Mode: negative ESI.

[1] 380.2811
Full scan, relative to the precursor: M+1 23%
[227.8377] 3
[290.2496] 6 C19H32NO- (C3H6O3 lost)
[292.2650] 10 C19H34NO- (C3H4O3 lost)
[301.2217] 3
[318.2441] 28 C20H32NO2- (C2H6O2 lost)
[318.2833] 3
[336.2543] 100 C20H34NO3- (C2H4O lost)
[380.2806] 50 C22H38NO4- precursor
Likely formula C22H39NO4 ([M-H]-, ion C22H38NO4-). (p = 0.99). tR 118 s. CE 25.

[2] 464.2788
[196.0373] 9 C5H11NO5P-
[214.0476] 3
[267.2326] 100 C17H31O2- (C5H12NO5P lost)
[464.2779] 42 C22H43NO7P- precursor
Lipid: LPE 17:1 (C22H44NO7P, [M-H]-). tR 111 s. CE 25.

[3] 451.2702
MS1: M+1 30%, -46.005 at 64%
[405.2647] 100 C24H37O5- (CH2O2 lost)
[423.2754] 20 C24H39O6- (CO lost)
[451.2650] 3 C25H39O7- precursor
Ion formula C25H39O7-; adduct and structure open. Likely class: Steroids and steroid derivatives. (p = 1.00). tR 73 s. CE 25.

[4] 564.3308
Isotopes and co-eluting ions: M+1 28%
[242.0801] 3
[279.2328] 100 C18H31O2-
[504.3098] 50 C25H47NO7P- (C2H4O2 lost)
Likely formula C26H50NO7P ([M+HCOO]-, ion C27H51NO9P-). Likely class: Glycerophospholipids. (p = 1.00). tR 99 s. CE 25.

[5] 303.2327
[99.9245] 1
[205.1954] 2 C15H25- (C5H6O2 lost)
[259.2430] 8 C19H31- (CO2 lost)
[301.2186] 1
[303.2328] 100 C20H31O2- precursor
[M-H]- of FA 20:4, C20H32O2. (p = 0.94). tR 103 s. CE 25.

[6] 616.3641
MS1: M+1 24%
[224.0692] 4 C7H15NO5P-
[226.8737] 2
[242.0801] 3
[255.2325] 2
[287.2735] 3
[301.2269] 2
[331.2179] 3
[331.2641] 100 C22H35O2-
[331.3102] 2
[454.2852] 2
[556.3406] 58 C29H51NO7P- (C2H4O2 lost)
[616.3712] 24
lysophosphatidylcholine; LPC 22:4; C30H54NO7P; [M+HCOO]-. tR 120 s. CE 25.

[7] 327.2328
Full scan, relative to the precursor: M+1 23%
[121.1012] 2 C9H13-
[163.1493] 1
[177.1642] 2 C13H21- (C9H10O2 lost)
[215.1299] 1
[229.1958] 9 C17H25- (C5H6O2 lost)
[229.2327] 2
[249.1846] 3
[271.8889] 1
[283.2430] 41 C21H31- (CO2 lost)
[327.2316] 100 C22H31O2- precursor
Ion formula C22H31O2-; adduct and structure open. May be an in-source fragment. (p = 1.00). tR 91 s. CE 25.

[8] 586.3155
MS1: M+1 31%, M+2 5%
[224.0683] 3
[242.0797] 5 C7H17NO6P-
[257.2273] 15 C19H29-
[301.2168] 100 C20H29O2-
[526.2930] 49 C27H45NO7P- (C2H4O2 lost)
Level 3: LPC 20:5 | C28H48NO7P | [M+HCOO]-. tR 82 s. CE 25.

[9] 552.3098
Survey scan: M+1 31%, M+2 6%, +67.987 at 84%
[168.0424] 3
[224.0691] 4
[229.1959] 7 C17H25-
[242.0797] 11 C7H17NO6P-
[283.2430] 45 C21H31-
[327.2328] 100 C22H31O2-
[552.3099] 19 C29H47NO7P- precursor
Ion formula C29H47NO7P-; adduct and structure open. (p = 0.97). tR 87 s. CE 25.

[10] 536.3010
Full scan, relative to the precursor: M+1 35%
[144.8968] 5
[197.2105] 4
[224.0686] 9 C7H15NO5P-
[238.7652] 3
[251.2009] 100 C16H27O2-
[292.9067] 3
[301.2106] 7
[301.2437] 5
[392.6511] 4
[476.2773] 68 C23H43NO7P- (C2H4O2 lost)
Lipid: LPC 16:2 (C24H46NO7P, [M+HCOO]-). tR 82 s. CE 25.

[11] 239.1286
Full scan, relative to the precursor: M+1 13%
[101.0596] 5
[154.0626] 21 C8H10O3-•
[167.1434] 5 C11H19O- (C2O3 lost)
[182.0580] 3
[195.1384] 100 C12H19O2- (CO2 lost)
[239.1284] 14 C13H19O4- precursor
Likely formula C13H20O4 ([M-H]-, ion C13H19O4-). (p = 0.99). tR 79 s. CE 25.
Candidates for C13H20O4 [M-H]-, with the chance of each: 7% CC(C)CC(=O)C1=C(O)C(CC(C)C)OC1=O; 7% CC(C)(C)C(=O)C1(O)OC(=O)C=C1C(C)(C)C (in silico); 86% something else

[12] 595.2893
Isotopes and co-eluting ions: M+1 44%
[110.9349] 5
[152.9953] 37 C3H6O5P-
[212.1535] 5
[228.7368] 9
[241.0122] 11 C6H10O8P-
[279.2336] 29 C18H31O2-
[289.0754] 4
[301.2252] 8
[309.2561] 5 C16H38O3P-
[315.0479] 25 C9H16O10P-
[595.2890] 100 C27H48O12P- precursor
lysophosphatidylinositol; LPI 18:2; C27H49O12P; [M-H]-. tR 86 s. CE 25.

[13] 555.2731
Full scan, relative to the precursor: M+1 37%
[96.9849] 3
[152.9953] 19 C3H6O5P-
[171.0057] 4 C3H8O6P-
[190.1341] 3
[226.9053] 10
[227.0308] 4
[245.0429] 8 C6H14O8P-
[283.2430] 43 C21H31-
[301.2072] 5
[327.2328] 100 C22H31O2-
[355.2860] 3
[356.8183] 4
[555.2740] 65 C28H44O9P- precursor
[M-H]- of LPG 22:6, C28H45O9P (rule-based lipid annotation). tR 82 s. CE 25.

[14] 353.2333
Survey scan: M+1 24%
[127.0748] 2
[129.0550] 2 C6H9O3-
[139.1119] 2 C9H15O-
[153.0906] 2
[167.1070] 12 C10H15O2- (C10H18O3 lost)
[179.1061] 1
[193.1226] 4 C12H17O2- (C8H16O3 lost)
[195.1018] 3 C11H15O3- (C9H18O2 lost)
[197.1186] 2 C11H17O3- (C9H16O2 lost)
[235.1325] 3
[267.0732] 2
[273.2198] 2
[291.1954] 2 C18H27O3- (C2H6O2 lost)
[301.2106] 2
[309.2061] 4 C18H29O4- (C2H4O lost)
[317.2120] 5 C20H29O3- (2 H2O lost)
[335.2220] 6 C20H31O4- (H2O lost)
[353.2328] 100 C20H33O5- precursor
Likely formula C20H34O5 ([M-H]-, ion C20H33O5-). (p = 0.98). tR 69 s. CE 25.
Candidates for C20H34O5 [M-H]-, with the chance of each: 12% dinoprost, CCCCCC(O)C=CC1C(O)CC(O)C1CC=CCCCC(=O)O; 8% 6-beta-Prostaglandin I1, CCCCCC(O)C=CC1C(O)CC2OC(CCCCC(=O)O)CC21; 80% something else

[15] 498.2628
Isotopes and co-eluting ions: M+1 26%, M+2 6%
[196.0381] 3
[203.1802] 4
[214.0484] 6 C5H13NO6P-
[257.2275] 17 C19H29-
[301.2174] 100 C20H29O2- (C5H12NO5P lost)
lysophosphatidylethanolamine; LPE 20:5; C25H42NO7P; [M-H]-. tR 85 s. CE 25.

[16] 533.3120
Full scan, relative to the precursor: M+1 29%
[89.0231] 3
[112.9843] 2
[124.0066] 3
[227.9254] 2
[407.2954] 10 C28H39O2- (C2H6O6 lost)
[425.3059] 22 C28H41O3- (C2H4O5 lost)
[487.3065] 100 C29H43O6- (CH2O2 lost)
[533.3142] 25 C30H45O8- precursor
Ion formula C30H45O8-; adduct and structure open. (p = 0.99). tR 67 s. CE 25.

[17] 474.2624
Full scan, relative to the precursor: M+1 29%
[196.0382] 2
[214.0490] 3
[277.2172] 100 C18H29O2- (C5H12NO5P lost)
[474.2614] 17 C23H41NO7P- precursor
lysophosphatidylethanolamine; LPE 18:3; C23H42NO7P; [M-H]-. The chain is known only by its carbons and double bonds. tR 88 s. CE 25.

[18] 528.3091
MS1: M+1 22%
[242.0797] 5 C7H17NO6P-
[259.2430] 7 C19H31-
[303.2325] 100 C20H31O2-
[528.3094] 11 C27H47NO7P- precursor
Likely formula C27H48NO7P ([M-H]-, ion C27H47NO7P-). Likely class: Glycerophospholipids. (p = 0.99). tR 93 s. CE 25.

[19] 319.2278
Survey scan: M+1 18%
[107.0855] 2
[135.1171] 4 C10H15- (C10H16O3 lost)
[139.1117] 2
[163.1118] 5 C11H15O- (C9H16O2 lost)
[167.1070] 30 C10H15O2- (C10H16O lost)
[175.1481] 6 C13H19- (C7H12O3 lost)
[179.1072] 28 C11H15O2- (C9H16O lost)
[203.1797] 5 C15H23- (C5H8O3 lost)
[207.1021] 4 C12H15O3- (C8H16 lost)
[207.1385] 2 C13H19O2- (C7H12O lost)
[208.1100] 4 C12H16O3-•
[219.1389] 8 C14H19O2- (C6H12O lost)
[228.1713] 2
[240.1008] 2
[257.2273] 22 C19H29- (CH2O3 lost)
[275.2364] 4
[301.2173] 33 C20H29O2- (H2O lost)
[319.2279] 100 C20H31O3- precursor
Ion formula C20H31O3-; adduct and structure open. (p = 1.00). tR 97 s. CE 25.

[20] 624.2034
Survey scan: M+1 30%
[78.9579] 33
[141.9594] 27
[152.9949] 100
[179.8914] 36
[196.0370] 12
[196.8944] 44
[205.9302] 27
[222.9332] 18 C2H2Cl2FN2O5-
[235.9180] 20
[277.9527] 16
[279.9682] 62 C11H4Cl2N3O2-
[327.2321] 17 C22H31O2-
[427.1295] 12
[564.1567] 20
[588.1830] 40 C30H33Cl2FN3O4- (2 H2O lost)
[606.1950] 46 C30H35Cl2FN3O5- (H2O lost)
[620.1752] 15
[624.2022] 91 C30H37Cl2FN3O6- precursor
Formula only (level 4): C30H38Cl2FN3O6, [M-H]-. tR 95 s. CE 25.

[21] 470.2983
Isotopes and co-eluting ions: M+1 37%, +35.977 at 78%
[84.0078] 1
[89.0232] 2
[115.0867] 8 C5H11N2O-
[124.0064] 3
[128.0342] 1
[152.0709] 2 C8H10NO2-
[169.0974] 8 C8H13N2O2-
[186.1239] 4 C8H16N3O2-
[201.1237] 3 C9H17N2O3-
[224.1760] 5 C12H22N3O-
[267.1823] 18 C13H23N4O2-
[268.1662] 5 C13H22N3O3-
[285.1562] 1
[285.1931] 41 C13H25N4O3- (C9H15NO3 lost)
[300.1929] 6 C14H26N3O4- (C8H14N2O2 lost)
[424.2799] 2
[438.2743] 5
[470.2985] 100 C22H40N5O6- precursor
Likely formula C22H41N5O6 ([M-H]-, ion C22H40N5O6-). (p = 0.95). tR 63 s. CE 25.

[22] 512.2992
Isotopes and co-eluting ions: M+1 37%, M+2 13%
[224.0685] 7 C7H15NO5P-
[227.2013] 100 C14H27O2-
[242.0803] 3
[452.2784] 98 C21H43NO7P- (C2H4O2 lost)
LPC 14:0, C22H46NO7P, [M+HCOO]-; lysophosphatidylcholine by its class-specific fragments. tR 90 s. CE 25.

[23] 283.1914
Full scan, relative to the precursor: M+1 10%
[103.0390] 3 C4H7O3- (C12H20O lost)
[139.0941] 2
[151.0253] 7
[221.1911] 18 C15H25O- (CH2O3 lost)
[234.1733] 2
[239.2009] 17 C15H27O2- (CO2 lost)
[265.1801] 23 C16H25O3- (H2O lost)
[283.1916] 100 C16H27O4- precursor
Likely formula C16H28O4 ([M-H]-, ion C16H27O4-). (p = 0.97). tR 80 s. CE 25.

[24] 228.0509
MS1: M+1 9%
[98.0059] 3
[99.9248] 8
[125.0170] 5
[126.0189] 2
[140.0344] 5 C6H6NO3- (C3H4O3 lost)
[168.0294] 90 C7H6NO4- (C2H4O2 lost)
[228.0509] 100 C9H10NO6- precursor
Ion formula C9H10NO6-; adduct and structure open. (p = 1.00). tR 58 s. CE 25.

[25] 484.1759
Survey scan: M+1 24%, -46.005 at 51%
[112.9845] 3
[141.0655] 2
[172.0437] 2
[186.0555] 7
[189.0698] 29
[203.0811] 4
[215.0818] 13 C12H11N2O2-
[299.2066] 2
[332.1430] 2
[366.1494] 3
[376.1332] 3
[388.1319] 4
[408.1596] 100 C19H26N3O5S- (C2H4O3 lost)
[420.1601] 29 C20H26N3O5S- (CH2O2 + H2O lost)
[438.1665] 4
[454.2613] 2
Ion formula C21H30N3O8S-; adduct and structure open. Likely class: Polypeptides. (p = 0.98). tR 64 s. CE 25.

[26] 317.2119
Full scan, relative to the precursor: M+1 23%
[113.0961] 2 C7H13O-
[129.0553] 2 C6H9O3- (C14H20 lost)
[133.9825] 2
[175.1488] 2 C13H19- (C7H10O3 lost)
[203.1805] 3 C15H23- (C5H6O3 lost)
[215.1789] 2
[255.2118] 2 C19H27- (CH2O3 lost)
[271.2072] 3 C19H27O- (CH2O2 lost)
[273.2212] 3 C19H29O- (CO2 lost)
[299.2016] 5 C20H27O2- (H2O lost)
[317.2120] 100 C20H29O3- precursor
Ion formula C20H29O3-; adduct and structure open. (p = 1.00). tR 115 s. CE 25.

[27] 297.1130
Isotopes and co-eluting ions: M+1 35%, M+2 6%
[107.0492] 3 C7H7O- from *Cc1cccc(O)c1
[117.0546] 1
[119.0491] 1
[121.0648] 1 C8H9O- (C10H8O3 lost)
[128.9587] 2
[145.0641] 1
[147.0444] 1
[163.0604] 1
[165.0549] 3 C9H9O3- (C9H8O lost)
[189.0554] 3 C11H9O3- (C7H8O lost)
[213.1122] 1
[251.1064] 1
[253.1231] 11 C17H17O2- (CO2 lost)
[282.0165] 1
[282.0531] 1
[297.1128] 100 C18H17O4- precursor
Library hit: Enterolactone; C18H18O4; [M-H]-; c1c(O)cccc1CC1C(=O)OCC1Cc1cccc(O)c1. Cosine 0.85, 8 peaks. tR 68 s. CE 25.

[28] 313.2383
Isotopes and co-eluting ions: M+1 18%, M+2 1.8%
[75.0075] 1
[129.0911] 5 C7H13O2- (C11H20O2 lost)
[183.1384] 9 C11H19O2- (C7H14O2 lost)
[195.1385] 1 C12H19O2- (C6H14O2 lost)
[201.1129] 3 C10H17O4- (C8H16 lost)
[255.2314] 1
[277.2177] 1 C18H29O2- (2 H2O lost)
[295.2275] 6 C18H31O3- (H2O lost)
[313.2382] 100 C18H33O4- precursor
Lipid FA 18:1;O2 (C18H34O4, [M-H]-), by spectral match. The places of the oxygens and of any double bond are not determined. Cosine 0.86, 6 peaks. tR 79 s. CE 25.

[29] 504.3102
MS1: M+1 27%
[242.0797] 3
[279.2325] 100 C18H31O2-
[504.3096] 12 C25H47NO7P- precursor
Likely formula C25H48NO7P ([M-H]-, ion C25H47NO7P-). Likely class: Glycerophospholipids. (p = 0.99). tR 97 s. CE 25.
Candidates for C25H48NO7P [M-H]-, with the chance of each: 13% CCCCCC=CCC=CCCCCCCCC(=O)OCC(O)COP(=O)(O)OCCN(C)C (in silico); 13% CCCCCC=CCC=CCCCCCCCC(=O)OC(CO)COP(=O)(O)OCCN(C)C; 74% something else

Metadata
Acquired on: Thermo Q Exactive Plus Orbitrap
Sample metadata: method: negative mode, reversed phase C18; run type: pooled QC; material: Liver; chromatography: Reversed phase; ACQUITY UPLC CSH C18 (100 x 2.1mm,1.7um)
Study: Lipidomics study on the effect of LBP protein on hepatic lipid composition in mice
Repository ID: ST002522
